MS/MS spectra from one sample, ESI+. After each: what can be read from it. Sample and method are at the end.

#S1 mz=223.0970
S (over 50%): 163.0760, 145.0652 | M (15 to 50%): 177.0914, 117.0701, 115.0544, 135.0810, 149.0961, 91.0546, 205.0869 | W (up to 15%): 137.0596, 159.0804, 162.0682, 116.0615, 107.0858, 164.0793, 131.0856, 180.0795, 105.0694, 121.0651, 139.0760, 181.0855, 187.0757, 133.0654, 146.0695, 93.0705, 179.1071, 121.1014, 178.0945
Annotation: C12H15O4+; most likely C12H14O4 as [M+H]+. No structure assigned. tR 3.0 min.
Structure candidates for C12H14O4 [M+H]+, most likely first: 7,8-dihydroxy-3,5,7-trimethyl-8H-isochromen-6-one, CC1=CC2=C(C)C(=O)C(C)(O)C(O)C2=CO1 (0.14); not listed (0.86)
Peak formulas, by exact mass: 91.0546 C7H7+; 93.0705 C7H9+; 105.0694 C8H9+; 107.0858 C8H11+; 115.0544 C9H7+; 116.0615 C9H8+•; 117.0701 C9H9+; 121.0651 C8H9O+; 121.1014 C9H13+; 131.0856 C10H11+ (loss of C2H4O4); 133.0654 C9H9O+ (loss of C3H6O3); 135.0810 C9H11O+ (loss of C3H4O3); 137.0596 C8H9O2+ (loss of C4H6O2); 139.0760 C8H11O2+ (loss of C4H4O2); 145.0652 C10H9O+ (loss of C2H6O3); 149.0961 C10H13O+ (loss of C2H2O3); 159.0804 C11H11O+ (loss of CH2O2 + H2O); 162.0682 C10H10O2+•; 163.0760 C10H11O2+ (loss of C2H4O2); 177.0914 C11H13O2+ (loss of CH2O2); 179.1071 C11H15O2+ (loss of CO2); 181.0855 C10H13O3+ (loss of C2H2O); 187.0757 C12H11O2+ (loss of 2 H2O); 205.0869 C12H13O3+ (loss of H2O)

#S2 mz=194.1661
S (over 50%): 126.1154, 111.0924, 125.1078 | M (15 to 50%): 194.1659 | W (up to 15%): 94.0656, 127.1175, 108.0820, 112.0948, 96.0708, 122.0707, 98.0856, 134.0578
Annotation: Ion formula C11H20N3+; adduct and structure open. tR 1.4 min.
Peak formulas, by exact mass: 94.0656 C6H8N+; 108.0820 C7H10N+ (loss of C4H10N2); 111.0924 C6H11N2+ (loss of C5H9N); 125.1078 C7H13N2+ (loss of C4H7N); 194.1659 precursor

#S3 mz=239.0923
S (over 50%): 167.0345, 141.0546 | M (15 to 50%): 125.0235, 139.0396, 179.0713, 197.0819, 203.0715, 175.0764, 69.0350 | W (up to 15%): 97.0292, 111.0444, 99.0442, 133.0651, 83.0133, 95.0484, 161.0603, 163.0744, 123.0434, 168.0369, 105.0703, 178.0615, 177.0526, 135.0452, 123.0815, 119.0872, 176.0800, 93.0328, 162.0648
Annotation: C12H15O5+; most likely C12H14O5 as [M+H]+. No structure assigned. Class: Pyrans. tR 2.8 min.
Structure candidates for C12H14O5 [M+H]+, most likely first: CC(=O)C(C)C(=O)Cc1cc(O)c(C)c(=O)o1 (in silico) (0.17); not listed (0.83)
Peak formulas, by exact mass: 83.0133 C4H3O2+; 93.0328 C6H5O+; 97.0292 C5H5O2+; 99.0442 C5H7O2+; 105.0703 C8H9+; 111.0444 C6H7O2+; 123.0815 C8H11O+; 125.0235 C6H5O3+; 133.0651 C9H9O+; 135.0452 C8H7O2+; 139.0396 C7H7O3+; 141.0546 C7H9O3+ (loss of C5H6O2); 161.0603 C10H9O2+ (loss of C2H6O3); 167.0345 C8H7O4+ (loss of C4H8O); 175.0764 C11H11O2+ (loss of CH2O2 + H2O); 179.0713 C10H11O3+ (loss of C2H4O2); 197.0819 C10H13O4+ (loss of C2H2O); 203.0715 C12H11O3+ (loss of 2 H2O)

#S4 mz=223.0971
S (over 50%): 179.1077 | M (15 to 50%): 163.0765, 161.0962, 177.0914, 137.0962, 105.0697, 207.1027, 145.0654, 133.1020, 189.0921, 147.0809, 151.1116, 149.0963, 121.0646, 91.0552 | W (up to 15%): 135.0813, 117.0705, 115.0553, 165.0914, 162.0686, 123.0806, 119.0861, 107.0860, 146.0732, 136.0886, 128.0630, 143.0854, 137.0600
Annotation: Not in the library, but it fragments like 7,8-dihydroxy-3,5,7-trimethyl-8,8a-dihydro-1H-isochromen-6(7H)-one (CC1=CC2=C(C)C(=O)C(C)(O)C(O)C2CO1) offset by -2.0157 = -H2. So [M+H]+ of C12H14O4. Likely change: two fewer hydrogens (one more ring or double bond). The scaffold is a hypothesis. tR 2.9 min.
Peak formulas, by exact mass: 91.0552 C7H7+; 105.0697 C8H9+; 107.0860 C8H11+; 115.0553 C9H7+; 117.0705 C9H9+; 119.0861 C9H11+; 121.0646 C8H9O+; 123.0806 C8H11O+; 133.1020 C10H13+ (loss of C2H2O4); 135.0813 C9H11O+ (loss of C3H4O3); 137.0962 C9H13O+ (loss of C3H2O3); 143.0854 C11H11+ (loss of CH4O4); 145.0654 C10H9O+ (loss of C2H6O3); 147.0809 C10H11O+ (loss of C2H4O3); 149.0963 C10H13O+ (loss of C2H2O3); 151.1116 C10H15O+ (loss of C2O3); 161.0962 C11H13O+ (loss of CH2O3); 162.0686 C10H10O2+•; 163.0765 C10H11O2+ (loss of C2H4O2); 165.0914 C10H13O2+ (loss of C2H2O2); 177.0914 C11H13O2+ (loss of CH2O2); 179.1077 C11H15O2+ (loss of CO2)

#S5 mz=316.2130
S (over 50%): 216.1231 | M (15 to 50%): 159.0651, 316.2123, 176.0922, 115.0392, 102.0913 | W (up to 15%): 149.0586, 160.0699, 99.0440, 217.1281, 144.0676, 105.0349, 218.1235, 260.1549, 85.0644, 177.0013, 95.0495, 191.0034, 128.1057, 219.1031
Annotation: C16H30NO5+; most likely C16H29NO5 as [M+H]+. No structure assigned. tR 1.6 min.
Structure candidates for C16H29NO5 [M+H]+, most likely first: COC(=O)CCC(=O)OCCN1C(C)(C)CC(O)CC1(C)C (0.63); C=C(CC(=O)OC)OOCCN1C(C)(C)CC(O)CC1(C)C (0.06); COC(=O)CCC(=O)OCCN1C(C)(C)CCC(O)C1(C)C (0.03); not listed (0.28)
Peak formulas, by exact mass: 99.0440 C5H7O2+; 102.0913 C5H12NO+; 115.0392 C5H7O3+; 159.0651 C7H11O4+; 176.0922 C7H14NO4+; 216.1231 C10H18NO4+; 316.2123 precursor

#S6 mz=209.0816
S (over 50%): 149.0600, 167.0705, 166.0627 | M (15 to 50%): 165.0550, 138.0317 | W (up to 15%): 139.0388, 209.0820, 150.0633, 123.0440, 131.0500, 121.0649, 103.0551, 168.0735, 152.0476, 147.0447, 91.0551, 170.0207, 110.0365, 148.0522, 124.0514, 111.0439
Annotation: Ion formula C11H13O4+; adduct and structure open. tR 2.9 min.
Peak formulas, by exact mass: 91.0551 C7H7+; 103.0551 C8H7+; 121.0649 C8H9O+ (loss of C3H4O3); 131.0500 C9H7O+ (loss of C2H6O3); 138.0317 C7H6O3+•; 139.0388 C7H7O3+ (loss of C4H6O); 147.0447 C9H7O2+ (loss of C2H6O2); 149.0600 C9H9O2+ (loss of C2H4O2); 165.0550 C9H9O3+ (loss of C2H4O); 166.0627 C9H10O3+•; 167.0705 C9H11O3+ (loss of C2H2O); 209.0820 precursor

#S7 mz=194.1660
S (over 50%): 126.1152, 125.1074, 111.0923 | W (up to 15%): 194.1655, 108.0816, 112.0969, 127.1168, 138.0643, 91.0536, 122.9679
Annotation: Ion formula C11H20N3+; adduct and structure open. tR 1.3 min.
Peak formulas, by exact mass: 91.0536 C7H7+; 108.0816 C7H10N+ (loss of C4H10N2); 111.0923 C6H11N2+ (loss of C5H9N); 125.1074 C7H13N2+ (loss of C4H7N); 194.1655 precursor

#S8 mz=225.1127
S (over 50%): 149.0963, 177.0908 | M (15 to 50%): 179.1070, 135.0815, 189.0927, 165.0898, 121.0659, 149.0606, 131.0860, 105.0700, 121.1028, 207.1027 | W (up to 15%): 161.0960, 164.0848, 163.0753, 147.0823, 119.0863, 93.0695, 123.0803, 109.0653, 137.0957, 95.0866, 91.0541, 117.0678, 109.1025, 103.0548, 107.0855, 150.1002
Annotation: C12H17O4+; most likely C12H16O4 as [M+H]+. No structure assigned. Class: Azaphilones. tR 2.4 min.
Peak formulas, by exact mass: 91.0541 C7H7+; 93.0695 C7H9+; 95.0866 C7H11+; 103.0548 C8H7+; 105.0700 C8H9+; 107.0855 C8H11+; 109.0653 C7H9O+; 109.1025 C8H13+; 119.0863 C9H11+; 121.0659 C8H9O+; 123.0803 C8H11O+; 131.0860 C10H11+ (loss of C2H6O4); 135.0815 C9H11O+ (loss of C3H6O3); 137.0957 C9H13O+ (loss of C3H4O3); 149.0606 C9H9O2+ (loss of C3H8O2); 149.0963 C10H13O+ (loss of C2H4O3); 161.0960 C11H13O+ (loss of CH2O2 + H2O); 163.0753 C10H11O2+ (loss of C2H6O2); 177.0908 C11H13O2+ (loss of CH4O2); 179.1070 C11H15O2+ (loss of CH2O2); 207.1027 C12H15O3+ (loss of H2O)

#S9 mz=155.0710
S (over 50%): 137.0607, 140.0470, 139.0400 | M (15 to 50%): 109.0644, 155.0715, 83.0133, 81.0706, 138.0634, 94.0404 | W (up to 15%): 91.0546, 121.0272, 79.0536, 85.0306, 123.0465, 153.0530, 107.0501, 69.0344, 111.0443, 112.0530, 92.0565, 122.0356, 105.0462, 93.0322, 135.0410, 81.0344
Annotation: Ion formula C8H11O3+; adduct and structure open. May be an in-source fragment. tR 2.5 min.
Peak formulas, by exact mass: 69.0344 C4H5O+ (loss of C4H6O2); 79.0536 C6H7+ (loss of C2H4O3); 81.0344 C5H5O+ (loss of C3H6O2); 81.0706 C6H9+ (loss of C2H2O3); 83.0133 C4H3O2+ (loss of C4H8O); 91.0546 C7H7+ (loss of CH2O2 + H2O); 107.0501 C7H7O+ (loss of CH4O2); 109.0644 C7H9O+ (loss of CH2O2); 111.0443 C6H7O2+ (loss of C2H4O); 137.0607 C8H9O2+ (loss of H2O); 139.0400 C7H7O3+ (loss of CH4); 140.0470 C7H8O3+•; 155.0715 precursor

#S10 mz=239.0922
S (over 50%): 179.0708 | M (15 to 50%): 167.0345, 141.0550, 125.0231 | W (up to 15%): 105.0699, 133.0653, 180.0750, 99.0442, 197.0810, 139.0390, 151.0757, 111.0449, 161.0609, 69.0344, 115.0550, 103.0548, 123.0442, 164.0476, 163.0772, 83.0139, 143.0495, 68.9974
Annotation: C12H15O5+; most likely C12H14O5 as [M+H]+. No structure assigned. tR 2.8 min.
Peak formulas, by exact mass: 99.0442 C5H7O2+; 105.0699 C8H9+; 111.0449 C6H7O2+; 125.0231 C6H5O3+; 133.0653 C9H9O+; 139.0390 C7H7O3+; 141.0550 C7H9O3+ (loss of C5H6O2); 151.0757 C9H11O2+ (loss of C3H4O3); 161.0609 C10H9O2+ (loss of C2H6O3); 167.0345 C8H7O4+ (loss of C4H8O); 179.0708 C10H11O3+ (loss of C2H4O2); 197.0810 C10H13O4+ (loss of C2H2O)

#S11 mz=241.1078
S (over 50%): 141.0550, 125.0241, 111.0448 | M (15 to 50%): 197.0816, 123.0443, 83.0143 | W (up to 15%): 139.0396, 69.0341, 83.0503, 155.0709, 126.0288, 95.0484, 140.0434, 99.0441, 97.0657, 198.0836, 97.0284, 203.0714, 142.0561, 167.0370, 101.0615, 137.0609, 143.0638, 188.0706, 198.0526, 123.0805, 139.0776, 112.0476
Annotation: C12H17O5+; most likely C12H16O5 as [M+H]+. No structure assigned. Class: Pyrans. tR 2.5 min.
Structure candidates for C12H16O5 [M+H]+, most likely first: Cc1c(O)cc(CC(=O)C(C)C(C)O)oc1=O (in silico) (0.13); not listed (0.87)
Peak formulas, by exact mass: 69.0341 C4H5O+; 83.0503 C5H7O+; 97.0284 C5H5O2+; 97.0657 C6H9O+; 99.0441 C5H7O2+; 111.0448 C6H7O2+; 125.0241 C6H5O3+; 139.0396 C7H7O3+; 141.0550 C7H9O3+; 155.0709 C8H11O3+ (loss of C4H6O2); 197.0816 C10H13O4+ (loss of C2H4O)

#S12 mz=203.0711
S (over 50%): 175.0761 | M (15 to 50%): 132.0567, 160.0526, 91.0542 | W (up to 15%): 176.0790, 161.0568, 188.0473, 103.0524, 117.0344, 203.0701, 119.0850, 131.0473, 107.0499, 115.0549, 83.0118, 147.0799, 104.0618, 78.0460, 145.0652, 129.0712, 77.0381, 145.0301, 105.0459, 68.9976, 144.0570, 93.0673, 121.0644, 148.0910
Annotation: Ion formula C12H11O3+; adduct and structure open. tR 2.8 min.
Peak formulas, by exact mass: 91.0542 C7H7+; 107.0499 C7H7O+ (loss of C5H4O2); 115.0549 C9H7+ (loss of C3H4O3); 117.0344 C8H5O+ (loss of C4H6O2); 119.0850 C9H11+ (loss of C3O3); 132.0567 C9H8O+•; 147.0799 C10H11O+ (loss of C2O2); 160.0526 C10H8O2+•; 175.0761 C11H11O2+ (loss of CO); 188.0473 C11H8O3+•; 203.0701 precursor

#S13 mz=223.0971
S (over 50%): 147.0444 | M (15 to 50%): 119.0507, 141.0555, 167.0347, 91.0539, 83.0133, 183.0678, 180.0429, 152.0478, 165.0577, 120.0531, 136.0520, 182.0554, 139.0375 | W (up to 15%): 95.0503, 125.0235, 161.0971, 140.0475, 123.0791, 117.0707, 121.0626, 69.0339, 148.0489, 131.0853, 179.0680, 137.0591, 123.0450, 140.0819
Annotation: Ion formula C12H15O4+; adduct and structure open. tR 2.6 min.
Peak formulas, by exact mass: 69.0339 C4H5O+; 83.0133 C4H3O2+; 91.0539 C7H7+; 95.0503 C6H7O+; 117.0707 C9H9+; 125.0235 C6H5O3+ (loss of C6H10O); 131.0853 C10H11+ (loss of C2H4O4); 136.0520 C8H8O2+•; 140.0475 C7H8O3+•; 141.0555 C7H9O3+ (loss of C5H6O); 147.0444 C9H7O2+ (loss of C3H8O2); 152.0478 C8H8O3+•; 161.0971 C11H13O+ (loss of CH2O3); 167.0347 C8H7O4+ (loss of C4H8); 180.0429 C9H8O4+•

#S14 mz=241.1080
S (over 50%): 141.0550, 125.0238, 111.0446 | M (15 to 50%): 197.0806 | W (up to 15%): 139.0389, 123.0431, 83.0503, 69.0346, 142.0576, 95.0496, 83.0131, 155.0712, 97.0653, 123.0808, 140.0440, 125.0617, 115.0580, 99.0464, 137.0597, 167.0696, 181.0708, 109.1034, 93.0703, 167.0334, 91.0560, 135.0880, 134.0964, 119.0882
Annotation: C12H17O5+; most likely C12H16O5 as [M+H]+. No structure assigned. Class: Pyrans. tR 2.5 min.
Structure candidates for C12H16O5 [M+H]+, most likely first: Cc1c(O)cc(CC(=O)C(C)C(C)O)oc1=O (in silico) (0.13); not listed (0.87)
Peak formulas, by exact mass: 69.0346 C4H5O+; 83.0131 C4H3O2+; 83.0503 C5H7O+; 95.0496 C6H7O+; 97.0653 C6H9O+; 111.0446 C6H7O2+; 123.0808 C8H11O+; 125.0238 C6H5O3+; 139.0389 C7H7O3+; 141.0550 C7H9O3+; 155.0712 C8H11O3+ (loss of C4H6O2); 197.0806 C10H13O4+ (loss of C2H4O)

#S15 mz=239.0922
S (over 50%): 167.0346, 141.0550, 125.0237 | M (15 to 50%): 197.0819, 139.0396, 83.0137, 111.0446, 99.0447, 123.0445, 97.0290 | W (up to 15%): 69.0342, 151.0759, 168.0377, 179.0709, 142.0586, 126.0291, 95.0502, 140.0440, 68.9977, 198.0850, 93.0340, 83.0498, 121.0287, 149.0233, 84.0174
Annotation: C12H15O5+; most likely C12H14O5 as [M+H]+. No structure assigned. Class: Pyrans. tR 2.6 min.
Structure candidates for C12H14O5 [M+H]+, most likely first: CC(=O)C(C)C(=O)Cc1cc(O)c(C)c(=O)o1 (in silico) (0.17); not listed (0.83)
Peak formulas, by exact mass: 69.0342 C4H5O+; 83.0137 C4H3O2+; 95.0502 C6H7O+; 97.0290 C5H5O2+; 99.0447 C5H7O2+; 111.0446 C6H7O2+; 125.0237 C6H5O3+; 139.0396 C7H7O3+; 141.0550 C7H9O3+ (loss of C5H6O2); 151.0759 C9H11O2+ (loss of C3H4O3); 167.0346 C8H7O4+ (loss of C4H8O); 179.0709 C10H11O3+ (loss of C2H4O2); 197.0819 C10H13O4+ (loss of C2H2O)

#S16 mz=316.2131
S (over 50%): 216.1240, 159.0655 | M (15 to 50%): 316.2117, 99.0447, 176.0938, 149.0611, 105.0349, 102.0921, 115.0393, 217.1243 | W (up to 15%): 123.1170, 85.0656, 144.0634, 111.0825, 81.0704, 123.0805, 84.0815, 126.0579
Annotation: C16H30NO5+; most likely C16H29NO5 as [M+H]+. No structure assigned. tR 1.6 min.
Structure candidates for C16H29NO5 [M+H]+, most likely first: COC(=O)CCC(=O)OCCN1C(C)(C)CC(O)CC1(C)C (0.63); C=C(CC(=O)OC)OOCCN1C(C)(C)CC(O)CC1(C)C (0.06); COC(=O)CCC(=O)OCCN1C(C)(C)CCC(O)C1(C)C (0.03); not listed (0.28)
Peak formulas, by exact mass: 81.0704 C6H9+; 84.0815 C5H10N+; 85.0656 C5H9O+; 99.0447 C5H7O2+; 102.0921 C5H12NO+; 115.0393 C5H7O3+; 123.0805 C8H11O+; 123.1170 C9H15+; 149.0611 C9H9O2+; 159.0655 C7H11O4+; 216.1240 C10H18NO4+; 316.2117 precursor

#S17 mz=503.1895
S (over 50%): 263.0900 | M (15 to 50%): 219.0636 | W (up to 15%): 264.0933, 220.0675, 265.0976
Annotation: Ion formula C24H32NaO10+; adduct and structure open. tR 2.6 min.
Peak formulas, by exact mass: 219.0636 C10H12NaO4+; 263.0900 C12H16NaO5+

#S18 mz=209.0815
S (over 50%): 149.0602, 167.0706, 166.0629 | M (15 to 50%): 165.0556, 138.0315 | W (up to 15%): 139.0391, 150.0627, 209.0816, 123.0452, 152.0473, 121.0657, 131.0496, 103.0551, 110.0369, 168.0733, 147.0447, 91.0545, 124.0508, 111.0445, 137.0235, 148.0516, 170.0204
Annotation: Ion formula C11H13O4+; adduct and structure open. tR 2.9 min.
Peak formulas, by exact mass: 103.0551 C8H7+; 121.0657 C8H9O+ (loss of C3H4O3); 131.0496 C9H7O+ (loss of C2H6O3); 138.0315 C7H6O3+•; 139.0391 C7H7O3+ (loss of C4H6O); 147.0447 C9H7O2+ (loss of C2H6O2); 149.0602 C9H9O2+ (loss of C2H4O2); 165.0556 C9H9O3+ (loss of C2H4O); 166.0629 C9H10O3+•; 167.0706 C9H11O3+ (loss of C2H2O); 209.0816 precursor

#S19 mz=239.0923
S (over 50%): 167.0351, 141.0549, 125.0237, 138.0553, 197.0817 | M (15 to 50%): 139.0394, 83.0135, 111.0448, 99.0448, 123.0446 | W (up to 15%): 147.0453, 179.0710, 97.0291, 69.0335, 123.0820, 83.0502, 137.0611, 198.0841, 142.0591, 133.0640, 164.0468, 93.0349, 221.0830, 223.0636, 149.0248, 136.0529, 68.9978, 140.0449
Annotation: C12H15O5+; most likely C12H14O5 as [M+H]+. No structure assigned. Class: Pyrans. tR 2.7 min.
Structure candidates for C12H14O5 [M+H]+, most likely first: CC(=O)C(C)C(=O)Cc1cc(O)c(C)c(=O)o1 (in silico) (0.17); not listed (0.83)
Peak formulas, by exact mass: 69.0335 C4H5O+; 83.0135 C4H3O2+; 83.0502 C5H7O+; 97.0291 C5H5O2+; 99.0448 C5H7O2+; 111.0448 C6H7O2+; 125.0237 C6H5O3+; 137.0611 C8H9O2+; 139.0394 C7H7O3+; 141.0549 C7H9O3+ (loss of C5H6O2); 147.0453 C9H7O2+ (loss of C3H8O3); 167.0351 C8H7O4+ (loss of C4H8O); 179.0710 C10H11O3+ (loss of C2H4O2); 197.0817 C10H13O4+ (loss of C2H2O)

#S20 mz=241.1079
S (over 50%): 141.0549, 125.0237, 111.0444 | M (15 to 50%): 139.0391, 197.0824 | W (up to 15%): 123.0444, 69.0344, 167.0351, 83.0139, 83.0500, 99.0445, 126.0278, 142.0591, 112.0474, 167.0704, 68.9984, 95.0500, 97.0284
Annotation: Ion formula C12H17O5+; adduct and structure open. Class: Pyrans. tR 2.6 min.
Peak formulas, by exact mass: 69.0344 C4H5O+; 83.0139 C4H3O2+; 83.0500 C5H7O+; 99.0445 C5H7O2+; 111.0444 C6H7O2+; 125.0237 C6H5O3+; 139.0391 C7H7O3+; 141.0549 C7H9O3+; 167.0351 C8H7O4+ (loss of C4H10O); 197.0824 C10H13O4+ (loss of C2H4O)

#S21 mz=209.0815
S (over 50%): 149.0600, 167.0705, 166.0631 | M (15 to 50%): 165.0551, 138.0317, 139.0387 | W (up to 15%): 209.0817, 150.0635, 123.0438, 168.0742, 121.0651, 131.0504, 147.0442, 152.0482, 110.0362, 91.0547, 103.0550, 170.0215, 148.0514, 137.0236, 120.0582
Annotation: Ion formula C11H13O4+; adduct and structure open. tR 2.8 min.
Peak formulas, by exact mass: 121.0651 C8H9O+ (loss of C3H4O3); 131.0504 C9H7O+ (loss of C2H6O3); 138.0317 C7H6O3+•; 139.0387 C7H7O3+ (loss of C4H6O); 147.0442 C9H7O2+ (loss of C2H6O2); 149.0600 C9H9O2+ (loss of C2H4O2); 165.0551 C9H9O3+ (loss of C2H4O); 166.0631 C9H10O3+•; 167.0705 C9H11O3+ (loss of C2H2O); 209.0817 precursor

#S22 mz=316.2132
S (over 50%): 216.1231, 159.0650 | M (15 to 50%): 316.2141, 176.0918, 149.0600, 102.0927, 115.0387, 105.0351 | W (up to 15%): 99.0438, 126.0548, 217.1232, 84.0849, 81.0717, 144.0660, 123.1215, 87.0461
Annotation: C16H30NO5+; most likely C16H29NO5 as [M+H]+. No structure assigned. tR 1.5 min.
Structure candidates for C16H29NO5 [M+H]+, most likely first: COC(=O)CCC(=O)OCCN1C(C)(C)CC(O)CC1(C)C (0.63); C=C(CC(=O)OC)OOCCN1C(C)(C)CC(O)CC1(C)C (0.06); COC(=O)CCC(=O)OCCN1C(C)(C)CCC(O)C1(C)C (0.03); not listed (0.28)
Peak formulas, by exact mass: 99.0438 C5H7O2+; 115.0387 C5H7O3+; 126.0548 C6H8NO2+; 144.0660 C6H10NO3+; 149.0600 C9H9O2+; 159.0650 C7H11O4+; 176.0918 C7H14NO4+; 216.1231 C10H18NO4+; 217.1232 C14H17O2+ (loss of C2H13NO3); 316.2141 precursor

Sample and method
Species: Acremonium psammosporum
Instrument: impact HD
Preparation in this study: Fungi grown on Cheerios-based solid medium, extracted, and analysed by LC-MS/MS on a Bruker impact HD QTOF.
Medium: Cheerios-based medium
Material: fungal culture extract
Data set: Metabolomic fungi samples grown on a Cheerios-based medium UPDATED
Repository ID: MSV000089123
